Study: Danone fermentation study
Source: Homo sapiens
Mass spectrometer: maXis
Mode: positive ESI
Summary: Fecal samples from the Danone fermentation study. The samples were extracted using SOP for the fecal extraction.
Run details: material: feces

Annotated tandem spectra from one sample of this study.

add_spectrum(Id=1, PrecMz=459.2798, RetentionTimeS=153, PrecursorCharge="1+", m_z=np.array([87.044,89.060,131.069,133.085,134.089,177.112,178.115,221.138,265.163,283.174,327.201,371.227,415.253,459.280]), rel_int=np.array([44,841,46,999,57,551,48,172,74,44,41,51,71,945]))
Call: Putatively decaethylene glycol (C20H42O11, [M+H]+): OCCOCCOCCOCCOCCOCCOCCOCCOCCOCCO.
Annotated peaks: 459.280: precursor; 415.253: C18H39O10+ (loss of C2H4O); 371.227: C16H35O9+ (*OCCOCCOCCOCCOCCOCCOCCOCCO); 327.201: C14H31O8+ (*OCCOCCOCCOCCOCCOCCOCCO); 283.174: C12H27O7+ (*OCCOCCOCCOCCOCCOCCO); 265.163: C12H25O6+ (*CCOCCOCCOCCOCCOCCO); 221.138: C10H21O5+ (*CCOCCOCCOCCOCCO); 177.112: C8H17O4+ (*CCOCCOCCOCCO); 133.085: C6H13O3+ (*CCOCCOCCO); 131.069: C6H11O3+; 89.060: C4H9O2+ (*CCOCCO); 87.044: C4H7O2+

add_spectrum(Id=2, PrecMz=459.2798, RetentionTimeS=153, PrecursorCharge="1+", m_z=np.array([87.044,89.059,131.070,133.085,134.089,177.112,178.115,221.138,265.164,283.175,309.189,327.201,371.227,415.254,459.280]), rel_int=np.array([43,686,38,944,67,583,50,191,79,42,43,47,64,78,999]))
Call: [M+H]+, C20H42O11, OCCOCCOCCOCCOCCOCCOCCOCCOCCOCCO, decaethylene glycol [level 2].
Annotated peaks: 459.280: precursor; 415.254: C18H39O10+ (loss of C2H4O); 371.227: C16H35O9+ (*OCCOCCOCCOCCOCCOCCOCCOCCO); 327.201: C14H31O8+ (*OCCOCCOCCOCCOCCOCCOCCO); 309.189: C14H29O7+ (*CCOCCOCCOCCOCCOCCOCCO); 283.175: C12H27O7+ (*OCCOCCOCCOCCOCCOCCO); 265.164: C12H25O6+ (*CCOCCOCCOCCOCCOCCO); 221.138: C10H21O5+ (*CCOCCOCCOCCOCCO); 177.112: C8H17O4+ (*CCOCCOCCOCCO); 133.085: C6H13O3+ (*CCOCCOCCO); 131.070: C6H11O3+; 89.059: C4H9O2+ (*CCOCCO); 87.044: C4H7O2+

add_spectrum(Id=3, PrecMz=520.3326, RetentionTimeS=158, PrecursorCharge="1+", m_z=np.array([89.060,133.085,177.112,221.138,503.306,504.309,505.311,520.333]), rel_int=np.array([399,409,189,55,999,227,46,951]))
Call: Formula C22H46O12, ion [M+NH4]+. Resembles undecaethylene glycol (O(CCO)CCOCCOCCOCCOCCOCCOCCOCCOCCOCCO) but not peak for peak; possibly an isomer.
Annotated peaks: 520.333: precursor; 503.306: C22H47O12+ (loss of NH3); 221.138: C10H21O5+; 177.112: C8H17O4+; 133.085: C6H13O3+; 89.060: C4H9O2+

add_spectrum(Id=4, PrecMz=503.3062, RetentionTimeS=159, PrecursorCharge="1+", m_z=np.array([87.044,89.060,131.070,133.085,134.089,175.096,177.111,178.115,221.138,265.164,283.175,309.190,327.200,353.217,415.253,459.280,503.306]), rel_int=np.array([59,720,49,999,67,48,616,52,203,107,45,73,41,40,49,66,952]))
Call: [M+H]+, C22H46O12, OCCOCCOCCOCCOCCOCCOCCOCCOCCOCCOCCO, undecaethylene glycol [level 2] Co-elutes with 3, which gives this ion as a fragment: possibly formed in the source.
Annotated peaks: 503.306: precursor; 327.200: C14H31O8+ (*OCCOCCOCCOCCOCCOCCOCCO); 283.175: C12H27O7+ (*OCCOCCOCCOCCOCCOCCO); 265.164: C12H25O6+ (*CCOCCOCCOCCOCCOCCO); 221.138: C10H21O5+ (*CCOCCOCCOCCOCCO); 177.111: C8H17O4+ (*CCOCCOCCOCCO); 175.096: C8H15O4+; 133.085: C6H13O3+ (*CCOCCOCCO); 131.070: C6H11O3+; 89.060: C4H9O2+ (*CCOCCO); 87.044: C4H7O2+

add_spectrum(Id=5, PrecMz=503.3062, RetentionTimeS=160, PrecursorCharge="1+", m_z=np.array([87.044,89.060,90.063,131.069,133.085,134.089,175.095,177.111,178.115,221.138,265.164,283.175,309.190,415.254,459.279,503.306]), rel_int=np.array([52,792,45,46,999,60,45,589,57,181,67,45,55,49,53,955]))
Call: Neutral formula C22H46O12 ([M+H]+); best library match undecaethylene glycol, SMILES OCCOCCOCCOCCOCCOCCOCCOCCOCCOCCOCCO. Possibly an in-source product of 3.
Annotated peaks: 503.306: precursor; 283.175: C12H27O7+ (*OCCOCCOCCOCCOCCOCCO); 265.164: C12H25O6+ (*CCOCCOCCOCCOCCOCCO); 221.138: C10H21O5+ (*CCOCCOCCOCCOCCO); 177.111: C8H17O4+ (*CCOCCOCCOCCO); 175.095: C8H15O4+; 133.085: C6H13O3+ (*CCOCCOCCO); 131.069: C6H11O3+; 89.060: C4H9O2+ (*CCOCCO); 87.044: C4H7O2+

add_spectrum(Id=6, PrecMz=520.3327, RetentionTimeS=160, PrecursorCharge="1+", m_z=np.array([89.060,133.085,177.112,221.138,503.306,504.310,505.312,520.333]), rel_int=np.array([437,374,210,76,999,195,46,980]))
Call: Tentative: undecaethylene glycol (C22H46O12, [M+NH4]+), OCCOCCOCCOCCOCCOCCOCCOCCOCCOCCOCCO, or a close isomer.
Annotated peaks: 520.333: precursor; 503.306: C22H47O12+ (loss of NH3); 221.138: C10H21O5+; 177.112: C8H17O4+; 133.085: C6H13O3+; 89.060: C4H9O2+

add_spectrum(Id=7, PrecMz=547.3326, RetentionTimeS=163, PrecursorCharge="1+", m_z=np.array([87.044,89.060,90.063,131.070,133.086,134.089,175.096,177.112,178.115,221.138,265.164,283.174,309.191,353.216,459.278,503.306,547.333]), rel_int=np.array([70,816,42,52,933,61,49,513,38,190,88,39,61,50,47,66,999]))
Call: The ion is C24H51O13+. Estimated probability 0.99.
Annotated peaks: 547.333: precursor; 503.306: C22H47O12+ (loss of C2H4O); 459.278: C20H43O11+ (loss of C4H8O2); 353.216: C16H33O8+ (loss of C8H18O5); 309.191: C14H29O7+; 283.174: C12H27O7+; 265.164: C12H25O6+; 221.138: C10H21O5+; 177.112: C8H17O4+; 175.096: C8H15O4+; 133.086: C6H13O3+; 131.070: C6H11O3+; 89.060: C4H9O2+; 87.044: C4H7O2+

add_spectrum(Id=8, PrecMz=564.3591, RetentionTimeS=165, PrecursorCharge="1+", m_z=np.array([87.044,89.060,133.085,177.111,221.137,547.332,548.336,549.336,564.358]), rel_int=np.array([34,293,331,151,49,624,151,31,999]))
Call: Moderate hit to dodecaethylene glycol, C(COCCOCCO)OCCOCCOCCOCCOCCOCCOCCOCCOCCO; C24H50O13 as [M+NH4]+. The formula is firmer than the structure.
Annotated peaks: 564.358: precursor; 547.332: C24H51O13+ (loss of NH3); 221.137: C10H21O5+; 177.111: C8H17O4+; 133.085: C6H13O3+; 89.060: C4H9O2+; 87.044: C4H7O2+

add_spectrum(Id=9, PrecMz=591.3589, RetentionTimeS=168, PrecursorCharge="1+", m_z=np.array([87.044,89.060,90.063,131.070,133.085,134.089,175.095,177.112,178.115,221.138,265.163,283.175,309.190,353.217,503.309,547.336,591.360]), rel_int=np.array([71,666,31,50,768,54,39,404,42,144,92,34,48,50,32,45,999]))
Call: Level 3: C26H54O14 | [M+H]+ | HO-PEG13-OH or isomer | OCCOCCOCCOCCOCCOCCOCCOCCOCCOCCOCCOCCOCCO.
Annotated peaks: 591.360: precursor; 265.163: C12H25O6+; 221.138: C10H21O5+; 177.112: C8H17O4+; 175.095: C8H15O4+; 133.085: C6H13O3+; 131.070: C6H11O3+; 89.060: C4H9O2+; 87.044: C4H7O2+

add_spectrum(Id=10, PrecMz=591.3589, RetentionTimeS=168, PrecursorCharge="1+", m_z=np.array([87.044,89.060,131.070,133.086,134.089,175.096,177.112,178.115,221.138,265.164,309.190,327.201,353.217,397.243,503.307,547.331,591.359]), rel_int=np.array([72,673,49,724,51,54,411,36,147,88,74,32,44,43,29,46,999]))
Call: Tentative: HO-PEG13-OH (C26H54O14, [M+H]+), OCCOCCOCCOCCOCCOCCOCCOCCOCCOCCOCCOCCOCCO, or a close isomer.
Annotated peaks: 591.359: precursor; 265.164: C12H25O6+; 221.138: C10H21O5+; 177.112: C8H17O4+; 175.096: C8H15O4+; 133.086: C6H13O3+; 131.070: C6H11O3+; 89.060: C4H9O2+; 87.044: C4H7O2+

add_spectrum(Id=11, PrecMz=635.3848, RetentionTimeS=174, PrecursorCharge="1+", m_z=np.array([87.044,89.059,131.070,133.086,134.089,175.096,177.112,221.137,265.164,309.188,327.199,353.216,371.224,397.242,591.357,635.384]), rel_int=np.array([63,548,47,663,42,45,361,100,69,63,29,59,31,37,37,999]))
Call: The ion is C28H59O15+. Class: Organooxygen compounds. Estimated probability 0.99.
Annotated peaks: 635.384: precursor; 591.357: C26H55O14+ (loss of C2H4O); 397.242: C18H37O9+; 353.216: C16H33O8+; 327.199: C14H31O8+; 265.164: C12H25O6+; 221.137: C10H21O5+; 177.112: C8H17O4+; 175.096: C8H15O4+; 133.086: C6H13O3+; 131.070: C6H11O3+; 89.059: C4H9O2+; 87.044: C4H7O2+

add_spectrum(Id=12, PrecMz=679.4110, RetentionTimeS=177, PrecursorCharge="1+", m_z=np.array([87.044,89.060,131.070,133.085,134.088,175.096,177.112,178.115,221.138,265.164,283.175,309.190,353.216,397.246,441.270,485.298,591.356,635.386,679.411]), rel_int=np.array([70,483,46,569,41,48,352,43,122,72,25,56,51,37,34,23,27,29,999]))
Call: The ion is C30H63O16+. Estimated probability 0.98.
Annotated peaks: 679.411: precursor; 591.356: C26H55O14+ (loss of C4H8O2); 441.270: C20H41O10+; 353.216: C16H33O8+; 309.190: C14H29O7+; 283.175: C12H27O7+; 265.164: C12H25O6+; 221.138: C10H21O5+; 177.112: C8H17O4+; 175.096: C8H15O4+; 133.085: C6H13O3+; 131.070: C6H11O3+; 89.060: C4H9O2+; 87.044: C4H7O2+

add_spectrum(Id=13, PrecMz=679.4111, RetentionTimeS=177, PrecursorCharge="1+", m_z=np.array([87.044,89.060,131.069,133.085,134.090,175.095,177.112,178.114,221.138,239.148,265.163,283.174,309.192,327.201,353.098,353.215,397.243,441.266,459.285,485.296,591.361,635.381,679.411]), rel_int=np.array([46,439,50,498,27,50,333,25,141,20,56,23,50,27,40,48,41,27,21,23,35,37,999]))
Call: The ion is C30H63O16+. Class: Organooxygen compounds. Estimated probability 0.98.
Annotated peaks: 679.411: precursor; 635.381: C28H59O15+ (loss of C2H4O); 485.296: C22H45O11+ (loss of C8H18O5); 441.266: C20H41O10+; 397.243: C18H37O9+; 353.215: C16H33O8+; 327.201: C14H31O8+; 283.174: C12H27O7+; 265.163: C12H25O6+; 239.148: C10H23O6+; 221.138: C10H21O5+; 177.112: C8H17O4+; 175.095: C8H15O4+; 133.085: C6H13O3+; 131.069: C6H11O3+; 89.060: C4H9O2+; 87.044: C4H7O2+

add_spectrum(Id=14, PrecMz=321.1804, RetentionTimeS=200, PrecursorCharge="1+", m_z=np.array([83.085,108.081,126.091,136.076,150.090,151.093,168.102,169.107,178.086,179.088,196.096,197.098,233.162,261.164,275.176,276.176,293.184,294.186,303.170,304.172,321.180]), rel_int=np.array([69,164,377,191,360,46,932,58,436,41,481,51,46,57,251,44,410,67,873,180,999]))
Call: The ion is C17H25N2O4+. Estimated probability 1.00.
Annotated peaks: 321.180: precursor; 303.170: C17H23N2O3+ (loss of H2O); 293.184: C16H25N2O3+ (loss of CO); 275.176: C16H23N2O2+ (loss of CH2O2); 196.096: C10H14NO3+ (loss of C7H11NO); 178.086: C10H12NO2+ (loss of C7H13NO2); 168.102: C9H14NO2+ (loss of C8H11NO2); 150.090: C9H12NO+ (loss of C8H13NO3); 136.076: C8H10NO+ (loss of C9H15NO3); 126.091: C7H12NO+ (loss of C10H13NO3); 108.081: C7H10N+; 83.085: C6H11+

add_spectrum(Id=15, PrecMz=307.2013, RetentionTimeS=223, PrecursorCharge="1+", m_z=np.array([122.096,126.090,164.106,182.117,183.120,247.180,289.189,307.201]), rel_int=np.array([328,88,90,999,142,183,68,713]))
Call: Tentative composition C17H27N2O3+. Estimated probability 0.51.
Annotated peaks: 307.201: precursor; 289.189: C17H25N2O2+ (loss of H2O); 247.180: C15H23N2O+ (loss of C2H4O2); 182.117: C10H16NO2+ (loss of C7H11NO); 164.106: C10H14NO+ (loss of C7H13NO2); 126.090: C7H12NO+ (loss of C10H15NO2); 122.096: C8H12N+ (loss of C9H15NO3)

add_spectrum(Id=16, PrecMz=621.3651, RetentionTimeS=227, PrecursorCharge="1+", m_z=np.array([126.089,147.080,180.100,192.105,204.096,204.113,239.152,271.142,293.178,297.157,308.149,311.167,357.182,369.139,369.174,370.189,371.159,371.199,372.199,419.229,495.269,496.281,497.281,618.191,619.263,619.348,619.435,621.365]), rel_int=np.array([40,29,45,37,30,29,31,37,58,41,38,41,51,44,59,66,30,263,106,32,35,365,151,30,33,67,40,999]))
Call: The ion is C35H49N4O6+. This ion alone may not settle the call. Estimated probability 0.94.
Annotated peaks: 621.365: precursor; 497.281: C32H37N2O3+ (loss of C3H12N2O3); 372.199: C16H28N4O6+•; 371.199: C26H27O2+; 371.159: C20H23N2O5+; 370.189: C24H24N3O+; 369.174: C16H25N4O6+; 311.167: C23H21N+•; 308.149: C16H22NO5+; 297.157: C18H21N2O2+; 271.142: C16H19N2O2+; 204.113: C11H14N3O+; 180.100: C8H12N4O+•; 147.080: C10H11O+

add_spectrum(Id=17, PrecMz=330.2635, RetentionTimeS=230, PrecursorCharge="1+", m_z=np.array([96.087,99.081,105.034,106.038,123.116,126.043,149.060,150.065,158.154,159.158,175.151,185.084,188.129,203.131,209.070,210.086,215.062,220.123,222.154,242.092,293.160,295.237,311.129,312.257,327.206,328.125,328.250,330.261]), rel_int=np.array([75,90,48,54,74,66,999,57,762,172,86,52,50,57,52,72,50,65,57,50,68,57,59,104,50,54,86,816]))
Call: The ion is C18H36NO4+. Estimated probability 0.99.
Annotated peaks: 330.261: precursor; 158.154: C9H20NO+ (loss of C9H16O3); 149.060: C9H9O2+ (loss of C9H27NO2); 123.116: C9H15+; 99.081: C6H11O+

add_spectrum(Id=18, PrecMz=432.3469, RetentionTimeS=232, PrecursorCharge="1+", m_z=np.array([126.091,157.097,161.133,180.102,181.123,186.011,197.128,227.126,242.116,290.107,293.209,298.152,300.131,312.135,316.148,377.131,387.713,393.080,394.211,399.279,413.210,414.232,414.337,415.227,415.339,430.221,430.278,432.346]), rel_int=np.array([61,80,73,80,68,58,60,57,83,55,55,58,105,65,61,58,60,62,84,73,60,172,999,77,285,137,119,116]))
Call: The ion is C27H46NO3+. Estimated probability 0.98.
Annotated peaks: 432.346: precursor; 414.337: C27H44NO2+ (loss of H2O); 293.209: C18H29O3+ (loss of C9H17N); 180.102: C10H14NO2+; 161.133: C12H17+; 126.091: C7H12NO+

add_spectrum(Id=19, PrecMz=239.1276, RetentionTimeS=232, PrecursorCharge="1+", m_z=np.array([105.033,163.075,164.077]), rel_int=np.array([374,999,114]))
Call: Ion C13H19O4+, likely [M+H]+ of C13H18O4; structure open. Estimated probability 1.00.
Ranked candidates for C13H18O4 [M+H]+: 1-(2-hydroxypropoxy)propan-2-yl benzoate, CC(O)COCC(C)OC(=O)c1ccccc1 (30%); 3-(3-hydroxypropoxy)propyl benzoate, O=C(OCCCOCCCO)c1ccccc1 (12%); 2-(2-hydroxypropoxy)propyl benzoate, CC(O)COC(C)COC(=O)c1ccccc1 (6%); 1-(1-hydroxypropan-2-yloxy)propan-2-yl benzoate, CC(CO)OCC(C)OC(=O)c1ccccc1 (6%); 2-(1-hydroxypropan-2-yloxy)propyl benzoate, CC(CO)OC(C)COC(=O)c1ccccc1 (3%); not listed (43%)
Annotated peaks: 163.075: C10H11O2+ (loss of C3H8O2); 105.033: C7H5O+ (loss of C6H14O3)

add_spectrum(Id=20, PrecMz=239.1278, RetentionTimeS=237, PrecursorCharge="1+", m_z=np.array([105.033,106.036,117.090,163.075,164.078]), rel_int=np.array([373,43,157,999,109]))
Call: Ion C13H19O4+, likely [M+H]+ of C13H18O4; structure open. Estimated probability 1.00.
Ranked candidates for C13H18O4 [M+H]+: 1-(2-hydroxypropoxy)propan-2-yl benzoate, CC(O)COCC(C)OC(=O)c1ccccc1 (30%); 3-(3-hydroxypropoxy)propyl benzoate, O=C(OCCCOCCCO)c1ccccc1 (12%); 2-(2-hydroxypropoxy)propyl benzoate, CC(O)COC(C)COC(=O)c1ccccc1 (6%); 1-(1-hydroxypropan-2-yloxy)propan-2-yl benzoate, CC(CO)OCC(C)OC(=O)c1ccccc1 (6%); 2-(1-hydroxypropan-2-yloxy)propyl benzoate, CC(CO)OC(C)COC(=O)c1ccccc1 (3%); not listed (43%)
Annotated peaks: 163.075: C10H11O2+ (loss of C3H8O2); 117.090: C6H13O2+ (loss of C7H6O2); 105.033: C7H5O+ (loss of C6H14O3)

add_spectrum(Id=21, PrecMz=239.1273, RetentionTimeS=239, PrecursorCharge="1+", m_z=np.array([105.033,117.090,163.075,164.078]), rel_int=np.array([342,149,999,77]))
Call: Ion C13H19O4+, likely [M+H]+ of C13H18O4; structure open. Estimated probability 1.00.
Ranked candidates for C13H18O4 [M+H]+: 1-(2-hydroxypropoxy)propan-2-yl benzoate, CC(O)COCC(C)OC(=O)c1ccccc1 (30%); 3-(3-hydroxypropoxy)propyl benzoate, O=C(OCCCOCCCO)c1ccccc1 (12%); 2-(2-hydroxypropoxy)propyl benzoate, CC(O)COC(C)COC(=O)c1ccccc1 (6%); 1-(1-hydroxypropan-2-yloxy)propan-2-yl benzoate, CC(CO)OCC(C)OC(=O)c1ccccc1 (6%); 2-(1-hydroxypropan-2-yloxy)propyl benzoate, CC(CO)OC(C)COC(=O)c1ccccc1 (3%); not listed (43%)
Annotated peaks: 163.075: C10H11O2+ (loss of C3H8O2); 117.090: C6H13O2+ (loss of C7H6O2); 105.033: C7H5O+ (loss of C6H14O3)

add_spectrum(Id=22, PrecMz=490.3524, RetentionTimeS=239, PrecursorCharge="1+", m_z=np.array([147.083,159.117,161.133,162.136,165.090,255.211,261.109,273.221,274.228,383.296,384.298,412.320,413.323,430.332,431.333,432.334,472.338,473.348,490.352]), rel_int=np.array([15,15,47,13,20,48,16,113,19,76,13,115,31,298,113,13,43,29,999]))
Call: Ion C29H48NO5+, likely [M+H]+ of C29H47NO5; structure open. Estimated probability 0.94.
Ranked candidates for C29H47NO5 [M+H]+: CC(=O)OC1CC(CO)CNC12OC1CC3C4CCC5CC(O)CCC5(C)C4CCC3(C)C1C2C (in silico) (15%); CC(=O)OC1CCC2(C)C(CCC3C2CCC2(C)C3CC3OC4(NCC(CO)CC4O)C(C)C32)C1 (in silico) (3%); not listed (82%)
Annotated peaks: 490.352: precursor; 430.332: C27H44NO3+ (loss of C2H4O2); 412.320: C27H42NO2+ (loss of C2H6O3); 273.221: C19H29O+; 165.090: C10H13O2+; 159.117: C12H15+
